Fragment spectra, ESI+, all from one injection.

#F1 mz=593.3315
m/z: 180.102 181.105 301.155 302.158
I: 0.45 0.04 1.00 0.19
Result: Likely formula C33H44N4O6 ([M+H]+, ion C33H45N4O6+). Class: Tetrapyrroles and derivatives. Confidence 0.99. Elutes at 244 s.
Assigned peaks: 180.102 C10H14NO2+; 301.155 C17H21N2O3+
Possible structures for C33H44N4O6 [M+H]+ (probability): Urobilinogen, CCC1=C(C)C(Cc2[nH]c(Cc3[nH]c(CC4NC(=O)C(C)=C4CC)c(C)c3CCC(=O)O)c(CCC(=O)O)c2C)NC1=O (0.45); something else (0.55)

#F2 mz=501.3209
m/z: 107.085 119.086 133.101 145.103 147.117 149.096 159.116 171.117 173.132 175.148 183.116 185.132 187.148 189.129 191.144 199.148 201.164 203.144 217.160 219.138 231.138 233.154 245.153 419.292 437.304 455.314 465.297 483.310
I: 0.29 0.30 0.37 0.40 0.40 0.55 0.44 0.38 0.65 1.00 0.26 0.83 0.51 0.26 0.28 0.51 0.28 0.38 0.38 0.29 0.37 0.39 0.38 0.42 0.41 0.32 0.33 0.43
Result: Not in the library, but it fragments like ilexgeninA (CC1CCC2(C(=O)O)CCC3(C)C(=CCC4C5(C)CCC(O)C(C)(C(=O)O)C5CCC43C)C2C1(C)O) offset by -2.0157 = -H2. Ion C30H45O6+, neutral C30H44O6. The link is tentative. Elutes at 177 s.
Assigned peaks: 107.085 C8H11+; 119.086 C9H11+; 133.101 C10H13+; 145.103 C11H13+; 147.117 C11H15+; 159.116 C12H15+; 171.117 C13H15+; 173.132 C13H17+; 175.148 C13H19+; 183.116 C14H15+; 185.132 C14H17+; 187.148 C14H19+; 191.144 C13H19O+; 199.148 C15H19+; 201.164 C15H21+; 217.160 C15H21O+; 219.138 C14H19O2+; 245.153 C16H21O2+; 419.292 C29H39O2+ (CH6O4 lost); 437.304 C29H41O3+ (CH2O2 + H2O lost); 465.297 C30H41O4+ (2 H2O lost); 483.310 C30H43O5+ (H2O lost)

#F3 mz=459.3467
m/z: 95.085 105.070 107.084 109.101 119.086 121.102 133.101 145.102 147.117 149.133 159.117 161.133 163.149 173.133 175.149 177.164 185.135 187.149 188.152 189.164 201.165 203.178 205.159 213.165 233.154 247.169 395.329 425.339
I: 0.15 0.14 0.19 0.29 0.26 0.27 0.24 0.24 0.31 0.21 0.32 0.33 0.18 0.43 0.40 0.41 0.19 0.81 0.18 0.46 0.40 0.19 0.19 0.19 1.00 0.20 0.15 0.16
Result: Likely formula C29H46O4 ([M+H]+, ion C29H47O4+). Class: Prenol lipids. Confidence 0.97. Elutes at 198 s.
Assigned peaks: 95.085 C7H11+; 105.070 C8H9+; 109.101 C8H13+; 119.086 C9H11+; 121.102 C9H13+; 133.101 C10H13+; 145.102 C11H13+; 147.117 C11H15+; 149.133 C11H17+; 159.117 C12H15+; 161.133 C12H17+; 163.149 C12H19+; 173.133 C13H17+; 175.149 C13H19+; 177.164 C13H21+; 187.149 C14H19+; 189.164 C14H21+; 201.165 C15H21+; 203.178 C15H23+; 205.159 C14H21O+; 213.165 C16H21+; 233.154 C15H21O2+; 247.169 C16H23O2+; 395.329 C28H43O+ (CH2O2 + H2O lost)

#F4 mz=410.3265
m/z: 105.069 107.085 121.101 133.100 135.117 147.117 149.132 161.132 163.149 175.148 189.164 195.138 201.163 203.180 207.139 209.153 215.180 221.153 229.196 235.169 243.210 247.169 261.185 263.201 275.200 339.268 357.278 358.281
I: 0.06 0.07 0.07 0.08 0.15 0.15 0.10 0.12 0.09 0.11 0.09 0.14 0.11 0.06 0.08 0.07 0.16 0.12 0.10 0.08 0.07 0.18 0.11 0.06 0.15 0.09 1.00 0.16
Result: Level 3: C24H40O4 | [M+NH4]+ | Deoxycholic acid or isomer | O=C(O)CCC(C)C1CCC2C3CCC4CC(O)CCC4(C)C3CC(O)C12C Could also be ChenoDeoxyCholic acid (CC(CCC(=O)O)C1CCC2C3C(O)CC4CC(O)CCC4(C)C3CCC12C). Class: Steroids and steroid derivatives. Elutes at 194 s.
Assigned peaks: 105.069 C8H9+; 107.085 C8H11+; 121.101 C9H13+; 133.100 C10H13+; 135.117 C10H15+; 147.117 C11H15+; 149.132 C11H17+; 161.132 C12H17+; 163.149 C12H19+; 175.148 C13H19+; 189.164 C14H21+; 195.138 C12H19O2+; 201.163 C15H21+; 215.180 C16H23+; 221.153 C14H21O2+; 339.268 C24H35O+ (H9NO3 lost); 357.278 C24H37O2+ (2 H2O + NH3 lost)

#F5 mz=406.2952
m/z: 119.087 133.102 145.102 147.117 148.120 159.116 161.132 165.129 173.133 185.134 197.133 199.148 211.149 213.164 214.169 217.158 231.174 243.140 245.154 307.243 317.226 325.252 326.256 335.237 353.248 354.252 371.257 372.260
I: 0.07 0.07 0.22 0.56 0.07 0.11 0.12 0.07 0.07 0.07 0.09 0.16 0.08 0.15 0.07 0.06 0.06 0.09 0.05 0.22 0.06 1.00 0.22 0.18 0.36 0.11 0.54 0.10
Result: Likely formula C24H36O4 ([M+NH4]+, ion C24H40NO4+). Class: Steroids and steroid derivatives. Confidence 0.96. Elutes at 184 s.
Assigned peaks: 119.087 C9H11+; 133.102 C10H13+; 145.102 C11H13+; 147.117 C11H15+; 159.116 C12H15+; 161.132 C12H17+; 165.129 C11H17O+; 173.133 C13H17+; 185.134 C14H17+; 197.133 C15H17+; 199.148 C15H19+; 211.149 C16H19+; 213.164 C16H21+; 217.158 C15H21O+; 231.174 C16H23O+; 245.154 C16H21O2+; 307.243 C23H31+ (CH9NO4 lost); 317.226 C24H29+ (H11NO4 lost); 325.252 C23H33O+ (CH7NO3 lost); 335.237 C24H31O+ (H9NO3 lost); 353.248 C24H33O2+ (2 H2O + NH3 lost); 371.257 C24H35O3+ (H2O + NH3 lost)
Possible structures for C24H36O4 [M+NH4]+ (probability): 3,12-Diketocholanic acid, CC(CCC(=O)O)C1CCC2C3CCC4CC(=O)CCC4(C)C3CC(=O)C12C (0.45); 3,7-Diketocholanic acid, CC(CCC(=O)O)C1CCC2C3C(=O)CC4CC(=O)CCC4(C)C3CCC12C (0.07); something else (0.48)

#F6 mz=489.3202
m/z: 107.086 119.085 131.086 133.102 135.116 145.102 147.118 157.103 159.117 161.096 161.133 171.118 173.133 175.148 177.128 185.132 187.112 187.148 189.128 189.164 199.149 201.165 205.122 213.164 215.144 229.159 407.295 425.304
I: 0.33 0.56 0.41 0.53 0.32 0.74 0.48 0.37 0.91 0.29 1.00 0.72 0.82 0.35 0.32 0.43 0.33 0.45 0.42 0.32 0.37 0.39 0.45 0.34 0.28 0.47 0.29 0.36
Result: Level 3: related to the [M+H]+ ion of Bridgesigenin A, CC1(CO)CC2C3=CCC4C5(C)CCC(O)C(C)(C)C5CCC4(C)C3(C)C3CC2(CC1O)C(=O)O3, with +O -CH2 (+1.9793 Da). That gives C29H44O6 ([M+H]+). The scaffold is a hypothesis. Elutes at 140 s.
Assigned peaks: 107.086 C8H11+; 119.085 C9H11+; 131.086 C10H11+; 133.102 C10H13+; 135.116 C10H15+; 145.102 C11H13+; 147.118 C11H15+; 157.103 C12H13+; 159.117 C12H15+; 161.096 C11H13O+; 161.133 C12H17+; 171.118 C13H15+; 173.133 C13H17+; 175.148 C13H19+; 177.128 C12H17O+; 185.132 C14H17+; 187.112 C13H15O+; 187.148 C14H19+; 189.128 C13H17O+; 189.164 C14H21+; 199.149 C15H19+; 201.165 C15H21+; 205.122 C13H17O2+; 213.164 C16H21+; 215.144 C15H19O+; 229.159 C16H21O+; 425.304 C28H41O3+ (CH2O2 + H2O lost)

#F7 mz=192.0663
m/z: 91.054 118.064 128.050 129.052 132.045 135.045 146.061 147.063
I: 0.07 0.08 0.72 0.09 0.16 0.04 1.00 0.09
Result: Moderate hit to (2-oxo-2,3-dihydro-1H-indol-3-yl)acetic acid, O=C(O)CC1C(=O)Nc2ccccc21; C10H9NO3 as [M+H]+. The formula is firmer than the structure. Alternative with the same formula: 2-oxo-1,2,3,4-tetrahydroquinoline-4-carboxylic acid (O=C1CC(C(=O)O)c2ccccc2N1). Belongs to Organoheterocyclic compounds / Indoles and derivatives. Elutes at 115 s.
Assigned peaks: 91.054 C7H7+; 118.064 C8H8N+ (C2H2O3 lost); 128.050 C9H6N+ (CH2O2 + H2O lost); 132.045 C8H6NO+ (C2H4O2 lost); 146.061 C9H8NO+ (CH2O2 lost)

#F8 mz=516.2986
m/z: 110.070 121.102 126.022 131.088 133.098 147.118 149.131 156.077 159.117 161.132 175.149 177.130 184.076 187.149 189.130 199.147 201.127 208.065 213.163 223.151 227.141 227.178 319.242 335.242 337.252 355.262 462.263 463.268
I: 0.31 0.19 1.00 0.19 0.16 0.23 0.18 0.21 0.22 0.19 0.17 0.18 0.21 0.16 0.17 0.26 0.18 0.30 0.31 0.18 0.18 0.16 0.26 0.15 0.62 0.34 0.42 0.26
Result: Likely formula C26H45NO7S ([M+H]+, ion C26H46NO7S+). Class: Steroids and steroid derivatives. Confidence 0.93. Elutes at 131 s.
Assigned peaks: 121.102 C9H13+; 126.022 C2H8NO3S+; 131.088 C7H15S+; 147.118 C11H15+; 149.131 C11H17+; 159.117 C12H15+; 161.132 C12H17+; 175.149 C13H19+; 177.130 C9H21OS+; 184.076 C12H10NO+; 187.149 C14H19+; 189.130 C10H21OS+; 199.147 C15H19+; 201.127 C14H17O+; 208.065 C7H14NO4S+; 213.163 C16H21+; 223.151 C14H23S+; 227.141 C16H19O+; 227.178 C17H23+; 319.242 C24H31+; 337.252 C24H33O+; 355.262 C24H35O2+
Possible structures for C26H45NO7S [M+H]+ (probability): taurohyocholic acid, CC(CCC(=O)NCCS(=O)(=O)O)C1CCC2C3C(O)C(O)C4CC(O)CCC4(C)C3CCC12C (0.30); CC(CCC(=O)NCCS(=O)(=O)O)C1CCC2C3(O)CCC4CC(O)CCC4(C)C3CC(O)C12C (0.05); CC(CCC(=O)NCCS(=O)(=O)O)C1CCC2C3CC(O)C4CC(O)CCC4(C)C3CC(O)C12C (0.03); something else (0.62)

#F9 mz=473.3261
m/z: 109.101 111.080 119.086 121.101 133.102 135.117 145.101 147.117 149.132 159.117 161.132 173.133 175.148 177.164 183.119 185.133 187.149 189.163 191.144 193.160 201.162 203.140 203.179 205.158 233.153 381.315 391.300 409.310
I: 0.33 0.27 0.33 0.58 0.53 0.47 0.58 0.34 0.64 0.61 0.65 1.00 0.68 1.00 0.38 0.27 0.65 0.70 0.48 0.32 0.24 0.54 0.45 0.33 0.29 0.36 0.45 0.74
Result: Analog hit: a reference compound | C=C(C)C1CCC2(C(=O)O)CCC3(C)C(CCC4C5(C)CCC(=O)C(C)(C)C5C(O)CC43C)C12 | [M+H]+ | delta +1.9793 | +O -CH2. That gives C29H44O5 ([M+H]+). The link is tentative. Elutes at 199 s.
Assigned peaks: 109.101 C8H13+; 111.080 C7H11O+; 119.086 C9H11+; 121.101 C9H13+; 133.102 C10H13+; 135.117 C10H15+; 145.101 C11H13+; 147.117 C11H15+; 149.132 C11H17+; 159.117 C12H15+; 161.132 C12H17+; 173.133 C13H17+; 175.148 C13H19+; 177.164 C13H21+; 185.133 C14H17+; 187.149 C14H19+; 189.163 C14H21+; 191.144 C13H19O+; 193.160 C13H21O+; 203.179 C15H23+; 205.158 C14H21O+; 233.153 C15H21O2+; 391.300 C28H39O+ (CH6O4 lost); 409.310 C28H41O2+ (CH2O2 + H2O lost)

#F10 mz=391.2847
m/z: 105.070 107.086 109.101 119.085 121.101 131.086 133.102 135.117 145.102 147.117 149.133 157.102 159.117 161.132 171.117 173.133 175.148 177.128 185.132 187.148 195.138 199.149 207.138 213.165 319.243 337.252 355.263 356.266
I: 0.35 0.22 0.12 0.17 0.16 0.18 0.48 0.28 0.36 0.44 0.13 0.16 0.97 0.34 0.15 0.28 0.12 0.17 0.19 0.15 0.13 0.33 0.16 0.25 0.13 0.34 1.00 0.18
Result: Composition C24H39O4+; not identified further. Class: Steroids and steroid derivatives. Confidence 1.00. Elutes at 153 s.
Assigned peaks: 105.070 C8H9+; 107.086 C8H11+; 109.101 C8H13+; 119.085 C9H11+; 121.101 C9H13+; 131.086 C10H11+; 133.102 C10H13+; 135.117 C10H15+; 145.102 C11H13+; 147.117 C11H15+; 149.133 C11H17+; 157.102 C12H13+; 159.117 C12H15+; 161.132 C12H17+; 171.117 C13H15+; 173.133 C13H17+; 175.148 C13H19+; 177.128 C12H17O+; 185.132 C14H17+; 187.148 C14H19+; 195.138 C12H19O2+; 199.149 C15H19+; 207.138 C13H19O2+; 213.165 C16H21+; 319.243 C24H31+ (H8O4 lost); 337.252 C24H33O+ (3 H2O lost); 355.263 C24H35O2+ (2 H2O lost)

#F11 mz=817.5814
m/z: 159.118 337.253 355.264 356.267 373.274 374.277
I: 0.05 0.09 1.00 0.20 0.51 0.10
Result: Composition C48H81O10+; not identified further. Class: Steroids and steroid derivatives. Confidence 1.00. Elutes at 147 s.
Assigned peaks: 159.118 C12H15+; 337.253 C24H33O+; 355.264 C24H35O2+; 373.274 C24H37O3+
Possible structures for C24H40O5 [2M+H]+ (probability): cholic acid, CC(CCC(=O)O)C1CCC2C3C(O)CC4CC(O)CCC4(C)C3CC(O)C12C (0.30); something else (0.70)

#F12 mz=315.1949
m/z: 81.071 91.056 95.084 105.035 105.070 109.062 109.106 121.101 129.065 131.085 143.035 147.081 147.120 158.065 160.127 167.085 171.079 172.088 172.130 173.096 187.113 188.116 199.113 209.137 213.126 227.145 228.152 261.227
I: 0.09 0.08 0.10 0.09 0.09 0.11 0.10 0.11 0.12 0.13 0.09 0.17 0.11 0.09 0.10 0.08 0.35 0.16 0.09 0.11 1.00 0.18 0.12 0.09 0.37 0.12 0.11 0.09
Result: [M+H]+ of C20H26O3. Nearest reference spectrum 1,4a-dimethyl-9-oxo-7-propan-2-yl-3,4,10,10a-tetrahydro-2H-phenanthrene-1-carboxylic acid, CC(C)c1ccc2c(c1)C(=O)CC1C(C)(C(=O)O)CCCC21C; the fit is partial, so an isomer is as likely. Compound class: Lipids and lipid-like molecules > Prenol lipids. Elutes at 213 s.
Assigned peaks: 81.071 C6H9+; 131.085 C10H11+; 147.081 C10H11O+; 171.079 C12H11O+; 173.096 C12H13O+; 187.113 C13H15O+; 199.113 C14H15O+; 213.126 C15H17O+; 227.145 C16H19O+ (C4H8O2 lost)

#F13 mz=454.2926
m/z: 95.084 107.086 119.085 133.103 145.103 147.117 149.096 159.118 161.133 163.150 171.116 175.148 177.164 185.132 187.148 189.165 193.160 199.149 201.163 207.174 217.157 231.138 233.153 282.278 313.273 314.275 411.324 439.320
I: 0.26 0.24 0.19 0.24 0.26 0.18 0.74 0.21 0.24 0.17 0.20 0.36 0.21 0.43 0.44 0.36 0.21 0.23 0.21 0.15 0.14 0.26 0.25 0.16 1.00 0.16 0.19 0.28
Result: Fragments are those of a lysophosphatidylethanolamine. Mass fits LPE 16:0, C21H44NO7P, as [M+H]+. Elutes at 214 s.
Assigned peaks: 95.084 C7H11+; 107.086 C8H11+; 119.085 C9H11+; 133.103 C10H13+; 145.103 C11H13+; 147.117 C11H15+; 149.096 C10H13O+; 159.118 C12H15+; 161.133 C12H17+; 171.116 C13H15+; 175.148 C13H19+; 177.164 C13H21+; 185.132 C14H17+; 187.148 C14H19+; 189.165 C14H21+; 193.160 C13H21O+; 199.149 C15H19+; 201.163 C15H21+; 207.174 C14H23O+; 231.138 C15H19O2+; 233.153 C15H21O2+; 282.278 C18H36NO+; 313.273 C19H37O3+

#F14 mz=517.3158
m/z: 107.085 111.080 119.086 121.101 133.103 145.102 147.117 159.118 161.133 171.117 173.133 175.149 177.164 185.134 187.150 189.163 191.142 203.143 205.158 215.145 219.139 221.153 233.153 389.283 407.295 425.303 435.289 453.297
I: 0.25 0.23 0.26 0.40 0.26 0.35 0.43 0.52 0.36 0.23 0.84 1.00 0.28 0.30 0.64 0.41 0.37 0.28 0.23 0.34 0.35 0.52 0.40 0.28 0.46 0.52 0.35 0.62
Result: Likely formula C30H44O7 ([M+H]+, ion C30H45O7+). Confidence 0.96. Elutes at 163 s.
Assigned peaks: 107.085 C8H11+; 111.080 C7H11O+; 119.086 C9H11+; 121.101 C9H13+; 133.103 C10H13+; 145.102 C11H13+; 147.117 C11H15+; 159.118 C12H15+; 161.133 C12H17+; 171.117 C13H15+; 173.133 C13H17+; 175.149 C13H19+; 177.164 C13H21+; 187.150 C14H19+; 189.163 C14H21+; 191.142 C13H19O+; 203.143 C14H19O+; 205.158 C14H21O+; 215.145 C15H19O+; 219.139 C14H19O2+; 221.153 C14H21O2+; 233.153 C15H21O2+; 389.283 C28H37O+; 407.295 C28H39O2+; 425.303 C28H41O3+ (C2H4O4 lost); 435.289 C29H39O3+ (CH6O4 lost); 453.297 C29H41O4+ (CH2O2 + H2O lost)

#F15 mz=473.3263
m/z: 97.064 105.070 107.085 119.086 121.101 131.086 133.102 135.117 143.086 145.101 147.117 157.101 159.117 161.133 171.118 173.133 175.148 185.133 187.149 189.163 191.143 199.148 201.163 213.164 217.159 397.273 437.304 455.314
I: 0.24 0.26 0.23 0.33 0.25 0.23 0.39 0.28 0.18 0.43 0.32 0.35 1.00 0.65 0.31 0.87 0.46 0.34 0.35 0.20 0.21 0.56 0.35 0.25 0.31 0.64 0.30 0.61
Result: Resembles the [M+H]+ spectrum of Dumortierigenin (CC1(C)CC(O)C23CC(OC2=O)C2(C)C(=CCC4C5(C)CCC(O)C(C)(C)C5CCC42C)C3C1, m/z 471.3469); the precursor differs by +O -CH2. So [M+H]+ of C29H44O5. Treat the relationship as a lead only. Elutes at 156 s.
Assigned peaks: 97.064 C6H9O+; 105.070 C8H9+; 107.085 C8H11+; 119.086 C9H11+; 121.101 C9H13+; 131.086 C10H11+; 133.102 C10H13+; 135.117 C10H15+; 143.086 C11H11+; 145.101 C11H13+; 147.117 C11H15+; 157.101 C12H13+; 159.117 C12H15+; 161.133 C12H17+; 171.118 C13H15+; 173.133 C13H17+; 175.148 C13H19+; 185.133 C14H17+; 187.149 C14H19+; 189.163 C14H21+; 191.143 C13H19O+; 199.148 C15H19+; 201.163 C15H21+; 213.164 C16H21+; 217.159 C15H21O+; 437.304 C29H41O3+ (2 H2O lost)

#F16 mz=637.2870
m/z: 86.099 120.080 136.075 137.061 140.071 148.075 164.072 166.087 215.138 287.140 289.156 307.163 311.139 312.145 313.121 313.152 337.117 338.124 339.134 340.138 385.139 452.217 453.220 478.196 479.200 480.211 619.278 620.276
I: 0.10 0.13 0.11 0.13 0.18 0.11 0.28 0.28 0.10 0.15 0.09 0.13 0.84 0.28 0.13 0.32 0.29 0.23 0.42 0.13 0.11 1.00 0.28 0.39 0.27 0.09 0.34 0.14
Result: Likely formula C33H40N4O9 ([M+H]+, ion C33H41N4O9+). Confidence 0.92. Elutes at 123 s.
Assigned peaks: 120.080 C8H10N+; 136.075 C8H10NO+; 137.061 C8H9O2+; 140.071 C7H10NO2+; 148.075 C9H10NO+; 164.072 C9H10NO2+; 166.087 C9H12NO2+; 215.138 C10H19N2O3+; 287.140 C16H19N2O3+; 311.139 C18H19N2O3+; 338.124 C16H20NO7+; 339.134 C19H19N2O4+; 452.217 C25H30N3O5+; 478.196 C26H28N3O6+; 619.278 C33H39N4O8+ (H2O lost)
Possible structures for C33H40N4O9 [M+H]+ (probability): CC1=C(CCC(=O)O)C(=Cc2[nH]c(CC3NC(=O)C(C(O)CO)=C3C)c(C)c2CCC(=O)O)N=C1C=C1NC(=O)C(C)=C1CCO (in silico) (0.06); Cc1c(C=O)[nH]c(Cc2[nH]c3c(c2C)C(=O)C(C(=O)O)C3c2[nH]c(CC3NC(=O)C(CO)C3C)c(C)c2CCC(=O)O)c1CCO (in silico) (0.04); something else (0.90)

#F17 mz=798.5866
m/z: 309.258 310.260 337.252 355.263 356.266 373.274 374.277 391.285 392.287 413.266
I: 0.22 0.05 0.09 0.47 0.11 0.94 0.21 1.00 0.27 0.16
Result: Composition C48H80NO8+; not identified further. Another ion of the same compound would help confirm this. Confidence 0.98. Elutes at 179 s.
Assigned peaks: 309.258 C23H33+; 337.252 C24H33O+; 355.263 C24H35O2+; 373.274 C24H37O3+; 391.285 C24H39O4+; 413.266 C26H37O4+

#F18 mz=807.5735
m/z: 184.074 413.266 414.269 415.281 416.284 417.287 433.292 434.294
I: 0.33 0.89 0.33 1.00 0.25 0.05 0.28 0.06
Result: Precursor ion composition C48H80NaO8+; no structure assigned. Elutes at 195 s.

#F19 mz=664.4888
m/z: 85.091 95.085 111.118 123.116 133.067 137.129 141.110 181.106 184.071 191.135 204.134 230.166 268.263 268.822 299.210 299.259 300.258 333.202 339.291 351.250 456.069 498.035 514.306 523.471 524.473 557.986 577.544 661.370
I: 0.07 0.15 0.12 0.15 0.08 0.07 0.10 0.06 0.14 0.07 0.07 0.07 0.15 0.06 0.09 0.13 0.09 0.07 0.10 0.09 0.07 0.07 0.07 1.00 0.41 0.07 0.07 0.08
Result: Composition C35H71NO8P+; not identified further. Class: Glycerophospholipids. Confidence 0.95. Elutes at 219 s.
Assigned peaks: 95.085 C7H11+; 111.118 C8H15+; 123.116 C9H15+; 268.263 C17H34NO+; 299.259 C18H35O3+; 339.291 C21H39O3+; 523.471 C33H63O4+

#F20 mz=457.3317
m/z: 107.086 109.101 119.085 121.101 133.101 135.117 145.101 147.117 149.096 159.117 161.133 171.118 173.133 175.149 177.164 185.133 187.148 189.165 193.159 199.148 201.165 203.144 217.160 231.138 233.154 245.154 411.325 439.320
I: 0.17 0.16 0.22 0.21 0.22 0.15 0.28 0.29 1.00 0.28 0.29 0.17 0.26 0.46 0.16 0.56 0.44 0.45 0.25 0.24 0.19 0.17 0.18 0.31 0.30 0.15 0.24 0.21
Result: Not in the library, but it fragments like Betulonic acid (C=C(C)C1CCC2(C(=O)O)CCC3(C)C(CCC4C5(C)CCC(=O)C(C)(C)C5CCC43C)C12) offset by +1.9793 = +O -CH2. Ion C29H45O4+, neutral C29H44O4. The scaffold is a hypothesis. Elutes at 215 s.
Assigned peaks: 107.086 C8H11+; 109.101 C8H13+; 119.085 C9H11+; 121.101 C9H13+; 133.101 C10H13+; 135.117 C10H15+; 145.101 C11H13+; 147.117 C11H15+; 149.096 C10H13O+; 159.117 C12H15+; 161.133 C12H17+; 171.118 C13H15+; 173.133 C13H17+; 175.149 C13H19+; 177.164 C13H21+; 185.133 C14H17+; 187.148 C14H19+; 189.165 C14H21+; 193.159 C13H21O+; 201.165 C15H21+; 203.144 C14H19O+; 217.160 C15H21O+; 233.154 C15H21O2+; 411.325 C28H43O2+ (CH2O2 lost); 439.320 C29H43O3+ (H2O lost)

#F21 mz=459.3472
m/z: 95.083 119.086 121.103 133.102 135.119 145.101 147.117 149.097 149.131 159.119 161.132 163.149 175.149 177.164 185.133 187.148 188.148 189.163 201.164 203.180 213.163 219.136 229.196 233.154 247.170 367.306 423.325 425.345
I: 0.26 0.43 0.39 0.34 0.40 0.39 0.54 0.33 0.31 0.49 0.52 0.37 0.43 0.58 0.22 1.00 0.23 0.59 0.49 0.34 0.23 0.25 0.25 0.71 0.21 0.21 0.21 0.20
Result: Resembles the [M+H-2H2O]+ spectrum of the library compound (CC(CCC(O)C(C)C(=O)O)C1CCC2C3C(O)CC4CC(O)CCC4(C)C3CCC12C, m/z 415.3207); the precursor differs by +C2H4O. That gives C29H47O4+. The link is tentative. Elutes at 200 s.
Assigned peaks: 119.086 C9H11+; 121.103 C9H13+; 133.102 C10H13+; 145.101 C11H13+; 147.117 C11H15+; 149.097 C10H13O+; 161.132 C12H17+; 163.149 C12H19+; 175.149 C13H19+; 177.164 C13H21+; 185.133 C14H17+; 187.148 C14H19+; 189.163 C14H21+; 201.164 C15H21+; 203.180 C15H23+; 213.163 C16H21+; 229.196 C17H25+; 233.154 C15H21O2+

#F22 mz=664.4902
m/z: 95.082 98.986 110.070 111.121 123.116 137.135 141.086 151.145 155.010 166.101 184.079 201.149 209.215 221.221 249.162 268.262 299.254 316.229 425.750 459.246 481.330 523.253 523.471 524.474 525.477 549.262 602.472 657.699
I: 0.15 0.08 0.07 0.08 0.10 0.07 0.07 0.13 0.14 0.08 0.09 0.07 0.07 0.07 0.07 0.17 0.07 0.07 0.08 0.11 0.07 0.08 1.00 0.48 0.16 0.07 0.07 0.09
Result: Composition C35H71NO8P+; not identified further. Class: Glycerophospholipids. Confidence 0.96. Elutes at 218 s.
Assigned peaks: 98.986 H4O4P+; 123.116 C9H15+; 155.010 C3H8O5P+; 201.149 C11H21O3+; 249.162 C12H26O3P+; 268.262 C17H34NO+; 316.229 C20H30NO2+; 481.330 C24H50O7P+; 523.471 C33H63O4+

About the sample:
Sample origin: Mus musculus
MS platform: impact
Study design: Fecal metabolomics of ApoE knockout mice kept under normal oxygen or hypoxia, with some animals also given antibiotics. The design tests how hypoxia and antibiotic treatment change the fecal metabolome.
Genotype: ApoE knockout
Material: feces
Project: ApoE-Knockout Mice Hypoxia Antibiotics
